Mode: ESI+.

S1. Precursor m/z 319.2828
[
57.069,356 <C4H9+>
59.051,120
85.103,120
86.101,89
89.059,999
90.066,106
99.117,110 <C7H15+>
101.054,55
113.092,121
113.130,80
133.087,187
151.096,953 <C6H15O4+>
153.098,173
303.248,53
305.252,66
]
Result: C18H38O4, [M+H]+: Triethylene Glycol Monododecyl Ether or an isomer (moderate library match). CCCCCCCCCCCCOCCOCCOCCO Chain isomers are possible. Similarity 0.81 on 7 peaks. tR 2.6 min.

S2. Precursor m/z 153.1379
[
55.054,406 <C4H7+>
56.050,175 <C3H6N+>
57.059,274
58.066,867 <C3H8N+>
59.075,74
69.071,391 <C5H9+>
70.066,199 <C4H8N+>
81.048,85
81.058,160
83.060,128 <C4H7N2+>
84.068,268
93.055,165
96.080,999 <C6H10N+>
97.026,141
97.084,115
98.085,156
111.095,280
153.137,250 <C9H17N2+ (precursor)>
]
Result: Ion formula C9H17N2+; adduct and structure open. Confidence 1.00. tR 4.0 min.

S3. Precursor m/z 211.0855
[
77.036,63
115.052,868 <C9H7+>
116.056,235
128.045,80
138.035,69
140.048,219 <C10H6N+>
141.054,201
142.066,128 <C10H8N+>
164.047,60
166.061,63
167.060,403 <C11H7N2+>
168.066,289
169.075,999 <C11H9N2+>
170.077,134
171.087,73
192.066,138
193.076,280 <C13H9N2+>
194.076,67
]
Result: Ion C13H11N2O+, likely [M+H]+ of C13H10N2O; structure open. Confidence 0.87. tR 1.9 min.

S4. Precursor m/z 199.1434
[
57.068,40 <C4H9+>
68.049,92 <C4H6N+>
80.048,206 <C5H6N+>
86.059,56 <C4H8NO+>
86.094,85
94.065,47 <C6H8N+>
126.124,55
128.108,47 <C7H14NO+>
136.112,619 <C9H14N+>
137.112,66
143.081,93 <C6H11N2O2+>
153.137,410 <C9H17N2+>
154.123,68 <C9H16NO+>
154.140,40
171.147,89 <C9H19N2O+>
172.856,69
181.133,59 <C10H17N2O+>
199.143,999 <C10H19N2O2+ (precursor)>
]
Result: Ion formula C10H19N2O2+; adduct and structure open. Possibly formed in the source. Confidence 1.00. tR 1.0 min.

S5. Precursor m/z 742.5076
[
95.086,257 <C7H11+>
107.085,346 <C8H11+>
125.096,999 <C8H13O+>
149.096,590 <C10H13O+>
153.091,312 <C9H13O2+>
171.102,267 <C9H15O3+>
197.120,178
207.137,334 <C13H19O2+>
223.132,255 <C13H19O3+>
247.167,230 <C16H23O2+>
265.180,622 <C16H25O3+>
321.207,319 <C19H29O4+>
331.228,196 <C21H31O3+>
443.309,205
461.325,366 <C28H45O5+>
639.426,202 <C39H59O7+>
657.441,510
658.432,340 <C38H60NO8+>
]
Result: Ion formula C40H72NO11+; adduct and structure open. Confidence 1.00. tR 3.2 min.

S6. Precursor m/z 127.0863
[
56.941,160
57.069,215 <C4H9+>
70.066,465 <C4H8N+>
71.048,125 <C4H7O+>
82.066,868 <C5H8N+>
82.979,82
83.065,54
84.970,167
98.059,125 <C5H8NO+>
98.959,99
99.096,290
100.081,98
100.093,52
112.044,76
114.928,88
116.954,118
127.085,999 <C6H11N2O+ (precursor)>
]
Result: Ion formula C6H11N2O+; adduct and structure open. Possibly formed in the source. Confidence 0.94. tR 0.5 min.

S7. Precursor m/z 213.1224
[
55.052,85
58.043,107
68.047,206
72.081,576 <C4H10N+>
80.046,150
86.061,714 <C4H8NO+>
100.079,185
111.059,84
114.053,373 <C5H8NO2+>
122.097,446 <C8H12N+>
124.103,147
139.122,489 <C8H15N2+>
142.048,101 <C6H8NO3+>
170.068,407
171.065,145
185.127,486 <C9H17N2O2+>
211.107,118
213.124,999 <C10H17N2O3+ (precursor)>
]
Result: Ion C10H17N2O3+, likely [M+H]+ of C10H16N2O3; structure open. Likely class: Carboxylic acids and derivatives. Confidence 0.95. tR 0.6 min.
Chance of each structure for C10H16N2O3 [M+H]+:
  CC(C)C1NC(=O)C2CC(O)CN2C1=O: 48%
  CC(C)C1NC(=O)C2C(O)CCN2C1=O: 6%
  other: 46%

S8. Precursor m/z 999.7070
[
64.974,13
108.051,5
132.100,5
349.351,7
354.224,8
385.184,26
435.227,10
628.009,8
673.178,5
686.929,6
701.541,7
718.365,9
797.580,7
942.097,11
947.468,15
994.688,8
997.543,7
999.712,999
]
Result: Unassigned. tR 3.2 min.

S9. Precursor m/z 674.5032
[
57.070,210 <C4H9+>
71.085,239 <C5H11+>
85.103,103
89.060,866 <C4H9O2+>
117.090,136 <C6H13O2+>
133.087,661 <C6H13O3+>
177.114,353
178.116,92
179.129,87 <C8H19O4+>
221.136,184 <C10H21O5+>
243.230,155 <C15H31O2+>
265.163,112 <C12H25O6+>
287.256,233 <C17H35O3+>
309.194,142
353.215,85 <C16H33O8+>
657.476,439 <C33H69O12+>
658.481,208
674.506,999 <C33H72NO12+ (precursor)>
]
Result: Ion formula C33H72NO12+; adduct and structure open. Likely class: Organooxygen compounds. Confidence 0.99. tR 2.4 min.

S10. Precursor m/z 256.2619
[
55.054,506 <C4H7+>
57.032,51 <C3H5O+>
57.070,999 <C4H9+>
69.071,67
70.073,67
71.082,57
72.045,50 <C3H6NO+>
72.080,88 <C4H10N+>
74.059,117 <C3H8NO+>
85.063,70 <C5H9O+>
88.076,312 <C4H10NO+>
172.083,57
203.095,115
]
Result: Ion C16H34NO+, likely [M+H]+ of C16H33NO; structure open. Confidence 0.95. tR 3.0 min.
Chance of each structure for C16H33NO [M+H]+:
  Palmitamide, CCCCCCCCCCCCCCCC(N)=O: 8%
  other: 92%

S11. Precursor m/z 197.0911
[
56.048,50 <C3H6N+>
68.048,46 <C4H6N+>
69.031,14
71.058,15
84.042,104
85.045,18
86.059,174 <C4H8NO+>
107.110,20
114.052,47
123.059,38
141.065,335 <C6H9N2O2+>
142.066,59
143.076,16
151.046,19
152.070,37 <C8H10NO2+>
169.095,71 <C8H13N2O2+>
197.091,999 <C9H13N2O3+ (precursor)>
]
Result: Ion formula C9H13N2O3+; adduct and structure open. Confidence 0.99. tR 0.8 min.
Chance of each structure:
  CC=C1NC(=O)C2CC(O)CN2C1=O as [M+H]+ (in silico): 11%
  O=C1NC(CCO)C(=O)N2CC(O)CC12 as [M+H-H2O]+: 5%
  other: 84%

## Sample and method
Source: Antarctic bacteria
Instrument: Agilent QTOF
Study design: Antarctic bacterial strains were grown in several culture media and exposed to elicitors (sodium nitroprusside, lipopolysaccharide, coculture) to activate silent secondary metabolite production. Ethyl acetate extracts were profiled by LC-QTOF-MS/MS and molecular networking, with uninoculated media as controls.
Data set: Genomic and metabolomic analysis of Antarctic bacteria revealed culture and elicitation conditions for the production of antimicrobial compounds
Keywords: Metabolome, Antarctic, Bacteria
